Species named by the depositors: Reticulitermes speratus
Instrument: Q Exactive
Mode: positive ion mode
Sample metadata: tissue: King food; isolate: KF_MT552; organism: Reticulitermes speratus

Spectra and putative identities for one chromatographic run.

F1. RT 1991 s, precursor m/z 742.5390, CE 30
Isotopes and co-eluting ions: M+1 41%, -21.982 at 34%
601.519 999
95.086 706 C7H11+
602.518 546
109.102 428 C8H13+
69.070 381 C5H9+
663.846 329
149.995 304 C3H5NO4P+
83.086 296 C6H11+
546.329 287
67.055 282 C5H7+
Result: Lipid: PE 36:3 (C41H76NO8P, [M+H]+). Sum composition; the individual chains are not resolved.

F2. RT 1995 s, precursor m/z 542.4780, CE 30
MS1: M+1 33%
271.228 999 C16H31O3+
95.086 515 C7H11+
311.257 478
299.259 424 C18H35O3+
83.086 311 C6H11+
109.102 268 C8H13+
516.589 264
474.332 246
137.131 245
69.071 216
Result: C32H64NO5+; most likely C32H60O5 as [M+NH4]+. No structure assigned. Estimated probability 0.96.

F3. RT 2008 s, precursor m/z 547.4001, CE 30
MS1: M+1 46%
305.139 999 C17H21O5+
193.014 654 C9H5O5+
71.086 360 C5H11+
306.143 233
57.071 196 C4H9+
533.467 124
379.398 112
412.316 111
99.044 90
82.970 84
Result: C33H54O6, seen as [M+H]+. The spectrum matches Tris(2-ethylhexyl)trimellitate, CCCCC(CC)COC(=O)c1ccc(C(=O)OCC(CC)CCCC)c(C(=O)OCC(CC)CCCC)c1 (MSI level 2). Regioisomers cannot be ruled out by MS2.

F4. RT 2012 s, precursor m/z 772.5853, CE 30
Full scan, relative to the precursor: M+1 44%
184.074 999 C5H15NO4P+
86.097 71 C5H12N+
198.089 52 C6H17NO4P+
539.029 42
420.506 36
293.280 34
252.784 31
185.078 30
241.096 29
337.834 28
Result: Composition C43H83NO8P+; not identified further. Estimated probability 1.00.

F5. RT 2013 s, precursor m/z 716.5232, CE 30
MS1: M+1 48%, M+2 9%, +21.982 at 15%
575.505 999 C37H67O4+ loss of C2H8NO4P
576.507 435
81.071 296 C6H9+
95.086 260 C7H11+
83.086 256 C6H11+
121.102 184 C9H13+
67.055 177 C5H7+
109.102 164 C8H13+
184.074 161 C5H15NO4P+
135.117 145 C10H15+
Result: Composition C39H75NO8P+; not identified further. Estimated probability 1.00.

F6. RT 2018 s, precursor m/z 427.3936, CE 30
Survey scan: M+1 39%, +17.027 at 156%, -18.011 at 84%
81.071 999 C6H9+
95.086 826 C7H11+
109.102 796 C8H13+
69.071 714 C5H9+
203.128 612
123.117 586 C9H15+
121.102 583 C9H13+
137.132 524 C10H17+
149.133 439 C11H17+
107.086 401 C8H11+
Result: Composition C30H51O+; not identified further. Estimated probability 1.00.

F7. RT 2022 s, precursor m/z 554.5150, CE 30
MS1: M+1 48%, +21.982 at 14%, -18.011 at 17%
264.269 999 C18H34N+
252.269 220 C17H34N+
265.272 173
236.239 84
282.279 81 C18H36NO+
97.102 65 C7H13+
135.118 60 C10H15+
81.070 59 C6H9+
164.838 54
96.009 51 C4H2NO2+
Result: C34H68NO4+; most likely C34H67NO4 as [M+H]+. No structure assigned. Estimated probability 0.96.

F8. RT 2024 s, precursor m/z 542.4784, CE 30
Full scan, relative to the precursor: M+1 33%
285.243 999 C17H33O3+
271.227 971 C16H31O3+
299.258 654 C18H35O3+
507.441 532 C32H59O4+ loss of H2O + NH3
95.086 525 C7H11+
69.071 493 C5H9+
57.071 393 C4H9+
121.102 371 C9H13+
81.071 358 C6H9+
109.102 353 C8H13+
Result: C32H64NO5+; most likely C32H60O5 as [M+NH4]+. No structure assigned. Class: Glycerolipids. Estimated probability 1.00.
